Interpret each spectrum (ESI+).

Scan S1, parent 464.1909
72.089 48
84.081 70 C5H10N+
86.091 40
89.059 23
91.054 53 C7H7+
123.117 42 C9H15+
146.034 50
203.047 33
203.069 278 C12H11O3+
217.119 40
288.159 999 C17H22NO3+
319.301 56
345.142 29
361.086 21
464.190 183 C23H30NO9+ precursor
Result: Likely formula C23H29NO9 ([M+H]+, ion C23H30NO9+). Class: Organooxygen compounds. tR 20.2 min.
Ranked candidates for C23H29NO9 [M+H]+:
  COc1cc(C=CC=CC(=O)N2CCCCC2)ccc1OC1OC(C(=O)O)C(O)C(O)C1O (in silico) 0.21
  COc1ccc(C=CC=CC(=O)N2CCCCC2)cc1OC1OC(C(=O)O)C(O)C(O)C1O (in silico) 0.03
  none of these 0.76

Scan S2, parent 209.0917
46.030 328
46.998 40
74.023 403 C2H4NO2+
81.071 85
94.066 999 C6H8N+
115.074 119
118.063 401
120.043 112
146.061 472 C9H8NO+
163.087 81
174.055 321 C10H8NO2+
Result: Formula C10H12N2O3, ion [M+H]+. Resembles Kynurenine (Nc1ccccc1C(=O)CC(N)C(=O)O) but not peak for peak; possibly an isomer. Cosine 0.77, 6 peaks. tR 20.8 min.

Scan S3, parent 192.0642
77.040 116
94.065 83 C6H8N+
99.008 210 C4H3O3+
105.070 52 C8H9+
118.066 151 C8H8N+
128.050 110 C9H6N+
132.043 217 C8H6NO+
146.060 999 C9H8NO+
146.114 21
150.051 120
174.055 57 C10H8NO2+
174.149 52
Result: Likely formula C10H9NO3 ([M+H]+, ion C10H10NO3+). tR 20.8 min.

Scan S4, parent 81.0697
41.039 999 C3H5+
41.063 43
53.039 497 C4H5+
54.034 83
55.054 133 C4H7+
62.963 21
65.039 77 C5H5+
66.046 56
77.038 113
79.055 477
81.070 238 C6H9+ precursor
Result: Best ion formula, uncertain: C6H9+. tR 21.6 min.

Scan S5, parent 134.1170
45.034 79 C2H5O+
61.011 116
62.999 84
86.010 125
86.096 999 C5H12N+
Result: Likely formula C6H15NO2 ([M+H]+, ion C6H16NO2+). tR 22.0 min.

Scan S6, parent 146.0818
43.018 236 C2H3O+
44.050 124 C2H6N+
44.063 21
45.034 259 C2H5O+
60.054 191
68.059 65
82.064 480 C5H8N+
82.094 27
87.044 204 C4H7O2+
92.048 64
100.077 999 C5H10NO+
100.113 40
118.066 82
131.072 160
Result: Likely formula C6H11NO3 ([M+H]+, ion C6H12NO3+). tR 22.2 min.
Ranked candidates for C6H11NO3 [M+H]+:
  CN1CC(O)CC1C(=O)O 0.12
  O=C(O)C1CCC(O)CN1 0.12
  none of these 0.76

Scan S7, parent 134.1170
44.980 59
45.034 173 C2H5O+
58.038 233
64.927 126
65.037 56
86.097 999 C5H12N+
102.091 309 C5H12NO+
102.133 25
105.947 53
105.958 26
117.040 47
117.054 21
Result: Likely formula C6H15NO2 ([M+H]+, ion C6H16NO2+). tR 23.1 min.

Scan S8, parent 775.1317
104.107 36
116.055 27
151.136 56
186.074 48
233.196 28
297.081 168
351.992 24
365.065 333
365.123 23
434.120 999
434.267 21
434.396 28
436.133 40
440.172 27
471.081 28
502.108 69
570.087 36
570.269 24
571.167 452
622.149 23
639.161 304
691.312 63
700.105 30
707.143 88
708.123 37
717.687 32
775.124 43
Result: Unassigned. tR 23.9 min.

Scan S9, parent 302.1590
60.081 402 C3H10N+
71.049 266 C4H7O+
85.028 487 C4H5O2+
99.037 69
113.058 999
150.055 109 C8H8NO2+
182.079 87
197.080 390 C10H13O4+
197.120 42
227.107 53
242.138 241 C12H20NO4+
252.872 72
302.158 607 C14H24NO6+ precursor
Result: CAR 7:2;O2, C14H23NO6, [M+H]+; acylcarnitine by its class-specific fragments. tR 24.2 min.

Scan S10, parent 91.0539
41.027 149
41.041 35
51.023 178 C4H3+
63.023 233 C5H3+
65.039 999 C5H5+
91.053 665
Result: Ion formula C7H7+; adduct and structure open. tR 25.2 min.

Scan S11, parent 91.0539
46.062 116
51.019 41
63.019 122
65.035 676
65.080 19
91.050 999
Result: Unknown. tR 25.2 min.

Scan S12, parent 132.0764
43.030 211
44.050 999 C2H6N+
62.929 67
67.933 22
72.039 23
72.052 32
86.069 27
87.056 29 C3H7N2O+
90.054 310 C3H8NO2+
132.075 40
Result: C4H9N3O2, seen as [M+H]+. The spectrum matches Creatine, CN(CC(=O)O)C(=N)N (MSI level 2). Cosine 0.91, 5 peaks. tR 29.5 min.

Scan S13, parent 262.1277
57.033 273 C3H5O+
60.080 38
69.033 66 C4H5O+
71.048 25
72.079 85
82.065 22
84.075 63
85.027 999 C4H5O2+
85.067 23
97.028 55 C5H5O2+
99.043 40
101.022 90
103.033 92
103.050 81
136.071 39
144.096 29
152.105 26
190.926 32
196.090 41
203.054 27
216.101 27
216.119 106
244.114 26
262.130 234 C11H20NO6+ precursor
Result: CAR 4:1;O2, C11H19NO6, [M+H]+; acylcarnitine by its class-specific fragments. tR 30.4 min.

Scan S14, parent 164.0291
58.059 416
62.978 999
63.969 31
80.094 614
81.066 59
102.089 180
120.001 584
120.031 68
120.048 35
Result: Not annotated. tR 30.5 min.

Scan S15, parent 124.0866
42.035 108 C2H4N+
44.050 22
56.050 861 C3H6N+
66.035 111 C4H4N+
68.050 33
69.045 28
70.066 25
80.050 35
81.045 76 C4H5N2+
82.053 206
83.061 999 C4H7N2+
93.045 66 C5H5N2+
95.060 56 C5H7N2+
96.069 355
97.077 128
107.061 99 C6H7N2+
109.064 106 C5H7N3+•
124.087 366 C6H10N3+ precursor
Result: Ion formula C6H10N3+; adduct and structure open. May be an in-source fragment. tR 34.2 min.

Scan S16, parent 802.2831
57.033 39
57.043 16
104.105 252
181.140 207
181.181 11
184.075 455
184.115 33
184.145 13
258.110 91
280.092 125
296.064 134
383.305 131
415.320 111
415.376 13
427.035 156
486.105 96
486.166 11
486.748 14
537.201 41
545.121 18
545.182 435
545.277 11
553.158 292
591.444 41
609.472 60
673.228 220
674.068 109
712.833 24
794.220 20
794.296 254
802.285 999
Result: Unknown. tR 36.4 min.

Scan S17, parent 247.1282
55.055 404 C4H7+
72.080 962 C4H10N+
72.104 70
84.045 999 C4H6NO+
118.083 74
124.078 245
124.112 25
136.063 297 C7H8N2O+•
136.098 23
137.099 176
177.047 302
230.101 174 C10H16NO5+
230.129 36
Result: Likely formula C10H18N2O5 ([M+H]+, ion C10H19N2O5+). tR 38.0 min.
Ranked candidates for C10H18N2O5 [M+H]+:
  gamma-glutamylvaline, CC(C)C(NC(=O)CCC(N)C(=O)O)C(=O)O 0.14
  H-glu-val-oh, CC(C)C(NC(=O)C(N)CCC(=O)O)C(=O)O 0.11
  none of these 0.75

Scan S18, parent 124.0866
42.034 337 C2H4N+
42.055 36
56.050 999 C3H6N+
58.053 440
58.078 36
66.033 302 C4H4N+
67.041 121
68.050 170 C4H6N+
69.045 435 C3H5N2+
81.044 160 C4H5N2+
81.057 189
83.060 899 C4H7N2+
97.069 411
109.063 79
109.078 133
124.086 991 C6H10N3+ precursor
Result: Ion formula C6H10N3+; adduct and structure open. tR 39.3 min.

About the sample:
Sample origin: Homo sapiens
Acquired on: 6545 Q-TOF LC/MS
Sample metadata: dose: 10 uL injection; gradient duration: 120 min
Study: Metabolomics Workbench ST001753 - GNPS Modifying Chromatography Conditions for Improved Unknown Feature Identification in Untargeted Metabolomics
